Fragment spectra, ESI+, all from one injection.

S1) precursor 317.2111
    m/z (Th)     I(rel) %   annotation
    317.2106          100 C20H29O3+ precursor
    135.0804           77 C9H11O+ (loss of C11H18O2)
    121.0647           50 C8H9O+ (loss of C12H20O2)
    145.1012           45 C11H13+ (loss of C9H16O3)
    163.1118           41 C11H15O+ (loss of C9H14O2)
     95.0856           40     C7H11+
     93.0699           35      C7H9+
     81.0700           33      C6H9+
    135.1169           23
    149.0961           22 C10H13O+ (loss of C10H16O2)
    119.0854           21 C9H11+ (loss of C11H18O3)
    299.2012           21 C20H27O2+ (loss of H2O)
    105.0699           20      C8H9+
    107.0855           20     C8H11+
     95.0492           19     C6H7O+
    133.1012           18
    121.1010           17
     79.0544           17      C6H7+
What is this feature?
The ion is C20H29O3+. (p = 1.00). RT 337 s.

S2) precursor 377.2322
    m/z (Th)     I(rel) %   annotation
    135.0806          100    C9H11O+
    377.2267           56
    163.1116           50   C11H15O+
     95.0855           47     C7H11+
    149.0962           40   C10H13O+
     93.0698           40      C7H9+
    121.0647           37     C8H9O+
    119.0854           37     C9H11+
     95.0491           32     C6H7O+
    107.0855           32     C8H11+
    145.1013           32    C11H13+
    359.2222           32
    191.1067           29
    147.0806           29   C10H11O+
     81.0699           29      C6H9+
    133.1010           29
    105.0697           27      C8H9+
    161.0961           25   C11H13O+
What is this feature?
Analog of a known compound (CC(=O)OC1C(=O)C(C)=C(CCC(C)CC(=O)O)C2(C)CCCC(C)(C)C12); mass difference -2.0157, -H2. Likely C22H32O5, observed as [M+H]+. The link is tentative. RT 343 s.

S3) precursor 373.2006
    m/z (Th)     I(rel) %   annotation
    145.1011          100    C11H13+
    295.1696           97 C20H23O2+ (loss of C2H6O3)
    323.1638           61 C21H23O3+ (loss of CH6O2)
    131.0855           52    C10H11+
    105.0697           48      C8H9+
    147.0806           45   C10H11O+
    341.1745           45 C21H25O4+ (loss of CH4O)
    199.1480           43 C15H19+ (loss of C7H10O5)
     93.0701           43      C7H9+
    119.0854           42     C9H11+
    133.1012           38
     95.0491           37     C6H7O+
    107.0855           37     C8H11+
    175.0757           36 C11H11O2+ (loss of C11H18O3)
     91.0542           36      C7H7+
    313.1794           36 C20H25O3+ (loss of C2H4O2)
     81.0700           34      C6H9+
     95.0856           33     C7H11+
Which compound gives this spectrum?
The ion is C22H29O5+. (p = 1.00). RT 340 s.

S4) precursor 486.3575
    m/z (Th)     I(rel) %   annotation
    486.3596          100 C30H48NO4+ precursor
    394.3104           35 C27H40NO+ (loss of C3H8O3)
    174.0913           31  C11H12NO+
    109.1012           18     C8H13+
     95.0855           15     C7H11+
    121.1012           11
     94.0652            9     C6H8N+
    177.1638            9    C13H21+
    301.2525            9 C21H33O+ (loss of C9H15NO3)
     81.0700            7      C6H9+
    124.0756            7   C7H10NO+
    426.3424            7
    163.1482            7    C12H19+
    107.0855            6     C8H11+
    205.1950            6    C15H25+
    123.1169            6
     83.0856            5     C6H11+
    137.1323            4    C10H17+
What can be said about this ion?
The ion is C30H48NO4+. (p = 0.96). RT 362 s.

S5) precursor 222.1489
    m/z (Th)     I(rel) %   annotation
    222.1489          100 C13H20NO2+ precursor
    194.1539           59 C12H20NO+ (loss of CO)
     82.0653           14 C5H8N+ (loss of C8H12O2)
    124.0757           14 C7H10NO+ (loss of C6H10O)
     95.0855           14 C7H11+ (loss of C6H9NO2)
    150.1277           13 C10H16N+ (loss of C3H4O2)
    178.1226           13 C11H16NO+ (loss of C2H4O)
     94.0651           10 C6H8N+ (loss of C7H12O2)
    133.1011           10
    176.1434           10 C12H18N+ (loss of CH2O2)
    110.0965            8 C7H12N+ (loss of C6H8O2)
     81.0699            7 C6H9+ (loss of C7H11NO2)
    107.0856            7 C8H11+ (loss of C5H9NO2)
    122.0601            7 C7H8NO+ (loss of C6H12O)
    108.0808            6 C7H10N+ (loss of C6H10O2)
    109.1013            6 C8H13+ (loss of C5H7NO2)
    204.1382            6 C13H18NO+ (loss of H2O)
     93.0699            6 C7H9+ (loss of C6H11NO2)
Identity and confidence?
The ion is C13H20NO2+. (p = 0.99). RT 341 s.

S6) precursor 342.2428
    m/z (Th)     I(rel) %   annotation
    135.0803          100    C9H11O+
    342.2430           67 C22H32NO2+ precursor
    110.0600           63    C6H8NO+
    138.0912           57   C8H12NO+
    163.1117           38 C11H15O+ (loss of C11H17NO)
    324.2323           30 C22H30NO+ (loss of H2O)
    145.1011           29 C11H13+ (loss of C11H19NO2)
    149.0961           27 C10H13O+ (loss of C12H19NO)
    166.1226           26 C10H16NO+ (loss of C12H16O)
     96.0443           23    C5H6NO+
    222.1851           19 C14H24NO+ (loss of C8H8O)
    121.0647           18     C8H9O+
    180.1384           17 C11H18NO+ (loss of C11H14O)
     95.0855           16     C7H11+
    152.1070           15 C9H14NO+ (loss of C13H18O)
    124.0757           14   C7H10NO+
    298.2162           13 C20H28NO+ (loss of C2H4O)
    192.1381           13 C12H18NO+ (loss of C10H14O)
What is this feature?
The ion is C22H32NO2+. (p = 0.99). RT 351 s.

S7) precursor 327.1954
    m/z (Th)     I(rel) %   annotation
    327.1955          100 C21H27O3+ precursor
    309.1847           24 C21H25O2+ (loss of H2O)
     81.0700           18      C6H9+
    105.0698           17      C8H9+
     95.0855           16     C7H11+
    131.0854           14 C10H11+ (loss of C11H16O3)
     93.0699           13      C7H9+
    107.0855           11     C8H11+
    147.0439           11 C9H7O2+ (loss of C12H20O)
    229.1222           11 C15H17O2+ (loss of C6H10O)
    211.1116           11 C15H15O+ (loss of C6H12O2)
    185.0961           11 C13H13O+ (loss of C8H14O2)
    173.0960           10 C12H13O+ (loss of C9H14O2)
    187.1115           10 C13H15O+ (loss of C8H12O2)
    201.0910           10 C13H13O2+ (loss of C8H14O)
    281.1896           10 C20H25O+ (loss of CH2O2)
    299.2003            9 C20H27O2+ (loss of CO)
    145.1011            9 C11H13+ (loss of C10H14O3)
Which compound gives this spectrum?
The ion is C21H27O3+. (p = 1.00). RT 336 s.

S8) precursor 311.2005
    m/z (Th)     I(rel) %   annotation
    311.2003          100 C21H27O2+ precursor
    147.0803           11 C10H11O+ (loss of C11H16O)
     81.0700           11      C6H9+
     95.0855           10     C7H11+
    135.0803           10 C9H11O+ (loss of C12H16O)
    293.1895            9 C21H25O+ (loss of H2O)
    283.2054            8 C20H27O+ (loss of CO)
     69.0702            7      C5H9+
     93.0699            6      C7H9+
    185.0960            6 C13H13O+ (loss of C8H14O)
    107.0854            6     C8H11+
    197.0958            6 C14H13O+ (loss of C7H14O)
    173.0959            5 C12H13O+ (loss of C9H14O)
     67.0545            5      C5H7+
    109.1012            5     C8H13+
    121.1010            5
    121.0647            5 C8H9O+ (loss of C13H18O)
    105.0699            5      C8H9+
What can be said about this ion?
The ion is C21H27O2+. (p = 1.00). RT 349 s.

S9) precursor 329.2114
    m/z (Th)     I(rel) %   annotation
    329.2106          100 C21H29O3+ precursor
    121.1011           93
     81.0700           81      C6H9+
    135.1167           76
     95.0855           66     C7H11+
    135.0804           65 C9H11O+ (loss of C12H18O2)
    219.2108           63
    107.0855           54     C8H11+
    311.2007           52 C21H27O2+ (loss of H2O)
     83.0856           50     C6H11+
     69.0702           47      C5H9+
     93.0699           44      C7H9+
     67.0546           42      C5H7+
    237.2211           40
    109.1012           38     C8H13+
     97.1012           35     C7H13+
    149.1325           32 C11H17+ (loss of C10H12O3)
    123.1167           29
Identity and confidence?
The ion is C21H29O3+. Another ion of the same compound would help confirm this. (p = 0.90). RT 345 s.

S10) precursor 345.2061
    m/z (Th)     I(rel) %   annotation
    345.2057          100 C21H29O4+ precursor
     95.0491           72     C6H7O+
     95.0855           52     C7H11+
     81.0700           46      C6H9+
    327.1953           42 C21H27O3+ (loss of H2O)
    135.0804           34    C9H11O+
     93.0699           33      C7H9+
    177.0909           33 C11H13O2+ (loss of C10H16O2)
    161.0960           32 C11H13O+ (loss of C10H16O3)
    107.0855           31     C8H11+
    105.0699           29      C8H9+
    301.1796           28 C19H25O3+ (loss of C2H4O)
    133.1011           27
    145.1011           26    C11H13+
    123.0439           26    C7H7O2+
    131.0855           23    C10H11+
    159.1167           23 C12H15+ (loss of C9H14O4)
    121.0647           23     C8H9O+
Best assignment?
The ion is C21H29O4+. (p = 1.00). RT 336 s.

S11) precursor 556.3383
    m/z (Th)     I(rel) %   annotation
    184.0733          100 C5H15NO4P+
    104.1070           69   C5H14NO+
     86.0965           20    C5H12N+
    124.9997            9   C2H6O4P+
     60.0812            5    C3H10N+
    538.3280            2
    116.1067            2
    122.0809            2
    196.0734            2
     81.0701            2
    532.7092            2
    126.0216            1
     95.0858            1
     79.0329            1
     67.0545            1
What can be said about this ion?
lysophosphatidylcholine; LPC 21:5; C29H50NO7P; [M+H]+. RT 362 s.

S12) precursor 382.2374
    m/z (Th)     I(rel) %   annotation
    382.2373          100 C24H32NO3+ precursor
    336.2322           90 C23H30NO+ (loss of CH2O2)
    145.1011           54    C11H13+
    196.0967           35 C10H14NO3+ (loss of C14H18)
    152.1070           24   C9H14NO+
    178.1226           21  C11H16NO+
    150.0913           16   C9H12NO+
    159.1167           12    C12H15+
    124.0757           11   C7H10NO+
    227.1794           11 C17H23+ (loss of C7H9NO3)
    154.1224           11   C9H16NO+
    213.1635            9 C16H21+ (loss of C8H11NO3)
    224.1284            9 C12H18NO3+ (loss of C12H14)
    182.0812            8  C9H12NO3+
    143.0853            8    C11H11+
    185.1322            7 C14H17+ (loss of C10H15NO3)
    131.0855            7    C10H11+
    265.1949            7 C20H25+ (loss of C4H7NO3)
Annotation?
The ion is C24H32NO3+. (p = 0.98). RT 342 s.

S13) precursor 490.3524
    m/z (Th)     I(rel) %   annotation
    412.3207          100 C27H42NO2+ (loss of C2H6O3)
    194.1176           67 C11H16NO2+
    490.3534           67 C29H48NO5+ precursor
    472.3431           47 C29H46NO4+ (loss of H2O)
     95.0857           29     C7H11+
    109.1014           27     C8H13+
    205.1952           25    C15H25+
    394.3102           24 C27H40NO+ (loss of C2H8O4)
    166.0863           21  C9H12NO2+
    123.1161           18
    413.3065           15
    206.1179           14 C12H16NO2+
    395.2950           13 C27H39O2+ (loss of C2H9NO3)
    174.0913           13  C11H12NO+
    177.1637           13    C13H21+
    149.1327           13    C11H17+
     81.0702           12      C6H9+
    430.3311           12 C27H44NO3+ (loss of C2H4O2)
Identity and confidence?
The ion is C29H48NO5+. (p = 0.99). RT 355 s.

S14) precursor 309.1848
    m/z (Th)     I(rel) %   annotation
    309.1849          100 C21H25O2+ precursor
    291.1743           19 C21H23O+ (loss of H2O)
    281.1898           11 C20H25O+ (loss of CO)
    263.1796           10 C20H23+ (loss of CH2O2)
    157.1010           10 C12H13+ (loss of C9H12O2)
    185.1322            9 C14H17+ (loss of C7H8O2)
    131.0859            7 C10H11+ (loss of C11H14O2)
    105.0701            7      C8H9+
    249.1644            7 C19H21+ (loss of C2H4O2)
    145.1010            6 C11H13+ (loss of C10H12O2)
     95.0855            6     C7H11+
    119.0856            6 C9H11+ (loss of C12H14O2)
     81.0701            6      C6H9+
    143.0859            6 C11H11+ (loss of C10H14O2)
     93.0700            5      C7H9+
    155.0857            5 C12H11+ (loss of C9H14O2)
    173.0959            5 C12H13O+ (loss of C9H12O)
    159.0807            5 C11H11O+ (loss of C10H14O)
Annotation?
The ion is C21H25O2+. (p = 1.00). RT 343 s.

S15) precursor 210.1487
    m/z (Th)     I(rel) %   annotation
    210.1488          100 C12H20NO2+ precursor
    166.1225           27 C10H16NO+ (loss of C2H4O)
     95.0854           24 C7H11+ (loss of C5H9NO2)
    192.1382           21 C12H18NO+ (loss of H2O)
    110.0601           20 C6H8NO+ (loss of C6H12O)
    182.1539           16 C11H20NO+ (loss of CO)
     96.0443           10 C5H6NO+ (loss of C7H14O)
    168.0766            8
    180.1379            7 C11H18NO+ (loss of CH2O)
     98.0603            6 C5H8NO+ (loss of C7H12O)
     69.0701            5 C5H9+ (loss of C7H11NO2)
    122.0597            4 C7H8NO+ (loss of C5H12O)
     93.0699            4 C7H9+ (loss of C5H11NO2)
    107.0854            3 C8H11+ (loss of C4H9NO2)
    136.0750            3 C8H10NO+ (loss of C4H10O)
    128.0178            3
    109.1013            3 C8H13+ (loss of C4H7NO2)
    124.0768            2
Annotation?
The ion is C12H20NO2+. (p = 0.99). RT 352 s.

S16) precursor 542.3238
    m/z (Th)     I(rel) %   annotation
    184.0732          100 C5H15NO4P+
    104.1069           89   C5H14NO+
     86.0965           24    C5H12N+
    124.9997            8   C2H6O4P+
     60.0812            6    C3H10N+
    542.3228            4 C28H49NO7P+ precursor
    524.3137            3
     71.0732            1
What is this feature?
LPC 20:5, C28H48NO7P, [M+H]+; lysophosphatidylcholine by its class-specific fragments. RT 348 s.

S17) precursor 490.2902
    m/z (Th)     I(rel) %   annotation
    104.1070          100   C5H14NO+
    431.2167           40 C19H37NaO7P+ (loss of C3H9N)
     86.0965           16    C5H12N+
    146.9817           15 C2H5NaO4P+
    285.2425           10  C17H33O3+
    490.2887            7 C22H46NNaO7P+ precursor
     57.0703            2
     95.0857            1
     71.0859            1
    109.1011            1
Best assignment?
Lipid LPC 14:0 (C22H46NO7P, [M+Na]+), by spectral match. Class: lysophosphatidylcholine. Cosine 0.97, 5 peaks. RT 340 s.

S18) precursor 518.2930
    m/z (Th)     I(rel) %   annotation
     95.0855          100     C7H11+
    177.1637           99    C13H21+
    109.1012           87     C8H13+
    500.2833           86 C29H42NO4S+ (loss of H2O)
    518.2935           80 C29H44NO5S+ precursor
    163.1481           74    C12H19+
    218.0482           65 C8H12NO4S+
    189.1638           59    C14H21+
    133.1012           58
    205.1951           47    C15H25+
    107.0855           47     C8H11+
    121.1012           46
    119.0856           44     C9H11+
    184.0734           42  C9H12O4+•
    206.0479           42 C7H12NO4S+
    220.0277           41 C7H10NO5S+
     81.0700           40      C6H9+
    123.1168           40
What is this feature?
Precursor ion composition C29H44NO5S+; no structure assigned. RT 355 s.

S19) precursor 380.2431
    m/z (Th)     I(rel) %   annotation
    135.0803          100    C9H11O+
    181.1221           42 C11H17O2+ (loss of C10H17NO3)
    137.0960           41    C9H13O+
    336.2296           38 C20H32O4+•
    165.0910           33  C10H13O2+
    163.1123           31   C11H15O+
     93.0699           30      C7H9+
    119.0852           24     C9H11+
    147.0800           22   C10H11O+
    109.1013           21     C8H13+
    145.1010           20    C11H13+
    135.1167           19
    123.0438           19    C7H7O2+
     81.0701           19      C6H9+
     81.0337           17     C5H5O+
    107.0855           16     C8H11+
    121.0647           15     C8H9O+
    327.1963           14 C21H27O3+ (loss of 2 H2O + NH3)
Identity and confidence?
Likely formula C21H30O5 ([M+NH4]+, ion C21H34NO5+). (p = 0.98). RT 342 s.
Chance of each structure for C21H30O5 [M+NH4]+: CC(=CCCC12CC(=O)OC1O2)CC(O)CC(C)CCCc1ccoc1 0.09; CC(=CCCC1C(=O)OC2OC21)CC(O)CC(C)CCCc1ccoc1 0.09; none of these 0.82

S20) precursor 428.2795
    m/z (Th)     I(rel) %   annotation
    382.2739          100 C25H36NO2+ (loss of CH2O2)
    428.2754           25 C26H38NO4+ precursor
    135.0803           21    C9H11O+
    150.0913           19   C9H12NO+
    204.1381           13  C13H18NO+
    354.2794           12 C24H36NO+ (loss of C2H2O3)
    364.2632           11 C25H34NO+ (loss of CH2O2 + H2O)
     83.0493            9     C5H7O+
    133.1010            8
     95.0855            8     C7H11+
    163.1118            7   C11H15O+
    164.1070            7  C10H14NO+
    107.0856            7     C8H11+
    145.1010            6    C11H13+
    298.2154            6
     96.0443            6    C5H6NO+
     81.0700            6      C6H9+
    119.0854            6     C9H11+
Identity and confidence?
The ion is C26H38NO4+. Likely class: Prenol lipids. (p = 1.00). RT 360 s.

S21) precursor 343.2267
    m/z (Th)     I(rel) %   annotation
    343.2249          100 C22H31O3+ precursor
    135.0803           75    C9H11O+
     95.0491           66     C6H7O+
    149.0961           59 C10H13O+ (loss of C12H18O2)
     95.0854           50     C7H11+
    107.0855           49     C8H11+
     93.0699           45      C7H9+
     81.0700           39      C6H9+
    119.0855           37     C9H11+
    159.1167           35 C12H15+ (loss of C10H16O3)
    145.1011           34 C11H13+ (loss of C11H18O3)
    135.1167           32
    105.0699           31      C8H9+
    133.1012           30
    147.0804           30 C10H11O+ (loss of C12H20O2)
    109.1012           27     C8H13+
    121.0647           24     C8H9O+
    121.1011           23
Which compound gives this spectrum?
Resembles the [M+H]+ spectrum of Medrysone (CC(=O)C1CCC2C3CC(C)C4=CC(=O)CCC4(C)C3C(O)CC12C, m/z 345.2424); the precursor differs by -H2. So [M+H]+ of C22H30O3. The scaffold is a hypothesis. RT 352 s.

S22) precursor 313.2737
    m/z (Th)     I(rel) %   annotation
    313.2738          100 C19H37O3+ precursor
     57.0704           76      C4H9+
     71.0858           59     C5H11+
     85.1013           36     C6H13+
     95.0856           35     C7H11+
     81.0701           23      C6H9+
     57.0340           22     C3H5O+
     83.0857           21     C6H11+
    109.1012           16     C8H13+
     69.0702           13      C5H9+
     67.0546           12      C5H7+
     97.1012           11     C7H13+
    257.2477            8 C16H33O2+ (loss of C3H4O)
    123.1168            7
     55.0547            6      C4H7+
    103.0755            6   C5H11O2+
     89.0597            5
    239.2368            4 C16H31O+ (loss of C3H6O2)
What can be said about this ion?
Lipid MG 16:0 (C19H38O4, [M+H-H2O]+); chains and positions are not fixed. (p = 0.92). RT 357 s.

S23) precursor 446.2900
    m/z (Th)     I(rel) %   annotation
    382.2740          100 C25H36NO2+ (loss of CH2O2 + H2O)
    135.0804           75    C9H11O+
    150.0914           30   C9H12NO+
    428.2791           26 C26H38NO4+ (loss of H2O)
    220.1697           24  C14H22NO+
    204.1382           22  C13H18NO+
    250.1801           17 C15H24NO2+ (loss of C11H16O3)
    196.0968           14 C10H14NO3+
    400.2844           13 C25H38NO3+ (loss of CH2O2)
     83.0493           12     C5H7O+
    354.2792           11 C24H36NO+ (loss of C2H4O4)
    364.2637           10 C25H34NO+ (loss of CH6O4)
     96.0444           10    C5H6NO+
    190.1221           10  C12H16NO+
    164.1070            9  C10H14NO+
    107.0856            9     C8H11+
     93.0699            9      C7H9+
     95.0854            8     C7H11+
Best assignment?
The ion is C26H40NO5+. (p = 1.00). RT 359 s.

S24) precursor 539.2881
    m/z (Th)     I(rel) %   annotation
     57.0703          100      C4H9+
     95.0855           95     C7H11+
    109.0284           93    C6H5O2+
    111.0441           88    C6H7O2+
     71.0858           87     C5H11+
    239.2369           83   C16H31O+
     73.0287           79    C3H5O2+
    313.2735           66  C19H37O3+
    191.0008           62   C6H7O5S+
    127.0389           61    C6H7O3+
     85.1012           60     C6H13+
     81.0700           60      C6H9+
    109.1012           56     C8H13+
     83.0856           54     C6H11+
     85.0285           51    C4H5O2+
    132.9953           45   C4H5O3S+
     99.0440           41    C5H7O2+
     69.0338           36     C4H5O+
Identity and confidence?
The ion is C25H47O10S+. Another ion of the same compound would help confirm this. (p = 0.92). RT 360 s.

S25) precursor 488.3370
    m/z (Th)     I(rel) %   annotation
    488.3398          100 C29H46NO5+ precursor
    410.3051           47 C27H40NO2+ (loss of C2H6O3)
    470.3260           37 C29H44NO4+ (loss of H2O)
    110.0600           34    C6H8NO+
     95.0855           23     C7H11+
    109.1012           13     C8H13+
    126.0549           13   C6H8NO2+
    190.0862           13 C11H12NO2+
     81.0700           12      C6H9+
    119.0855           11     C9H11+
    205.1950            9    C15H25+
    124.0757            9   C7H10NO+
    192.1018            9 C11H14NO2+
    121.1011            8
    135.1169            8
    149.1327            7    C11H17+
    123.1168            7
     98.0600            7    C5H8NO+
What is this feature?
The ion is C29H46NO5+. (p = 1.00). RT 359 s.

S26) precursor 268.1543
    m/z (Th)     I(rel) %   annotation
    222.1488          100 C13H20NO2+ (loss of CH2O2)
    194.1538           14 C12H20NO+ (loss of C2H2O3)
    268.1541           10 C14H22NO4+ precursor
    204.1383            3
    250.1439            3
    178.1226            3
    124.0756            2
    133.1012            2
    176.1431            2
    151.1117            2
     95.0855            2
    240.1591            2
     82.0652            1
    150.1278            1
     94.0650            1
    112.0756            1
What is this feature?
Likely formula C14H21NO4 ([M+H]+, ion C14H22NO4+). (p = 0.85). RT 341 s.

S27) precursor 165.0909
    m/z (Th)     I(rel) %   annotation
    147.0803          100 C10H11O+ (loss of H2O)
    119.0855           81 C9H11+ (loss of CH2O2)
    165.0909           43 C10H13O2+ precursor
     91.0542           21 C7H7+ (loss of C3H6O2)
    105.0698           15 C8H9+ (loss of C2H4O2)
     93.0698           13 C7H9+ (loss of C3H4O2)
     73.0286            9 C3H5O2+ (loss of C7H8)
    123.0802            6 C8H11O+ (loss of C2H2O)
    123.0439            6 C7H7O2+ (loss of C3H6)
    107.0491            5 C7H7O+ (loss of C3H6O)
    117.0698            5 C9H9+ (loss of CH4O2)
     81.0700            5 C6H9+ (loss of C4H4O2)
     79.0544            4
     55.0183            4
    137.0959            4
     95.0854            3
     95.0490            3
    109.1011            3
Best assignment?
The ion is C10H13O2+. (p = 1.00). RT 344 s.

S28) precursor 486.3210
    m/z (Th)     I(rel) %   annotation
    394.3102          100 C27H40NO+ (loss of C2H4O4)
    174.0913           77  C11H12NO+
    109.1012           50     C8H13+
     95.0855           39     C7H11+
    121.1012           32
     94.0651           28     C6H8N+
    177.1635           23    C13H21+
    426.3434           21
     81.0699           20      C6H9+
    301.2526           20 C21H33O+ (loss of C8H11NO4)
    124.0757           18   C7H10NO+
    163.1482           16    C12H19+
    123.1167           16
    107.0855           15     C8H11+
    205.1948           14    C15H25+
    135.1167           14
     83.0858           13     C6H11+
    108.0443           11    C6H6NO+
What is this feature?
Best ion formula, uncertain: C29H44NO5+. (p = 0.82). RT 363 s.

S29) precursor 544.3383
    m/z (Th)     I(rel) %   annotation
    184.0733          100 C5H15NO4P+
    104.1070           68   C5H14NO+
     86.0965           24    C5H12N+
    124.9998            9   C2H6O4P+
     60.0813            7    C3H10N+
    135.0804            4
    383.2776            3
    544.3383            3 C28H51NO7P+ precursor
    526.3322            2
    250.1802            2
    205.1590            2
    206.1632            2
     95.0857            1
    136.0841            1
     71.0732            1
    251.1835            1
     81.0701            1
Annotation?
Level 3: LPC 20:4 | C28H50NO7P | [M+H]+. RT 357 s.

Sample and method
Source given for the study: environmental samples
Acquired on: Q Exactive
Method: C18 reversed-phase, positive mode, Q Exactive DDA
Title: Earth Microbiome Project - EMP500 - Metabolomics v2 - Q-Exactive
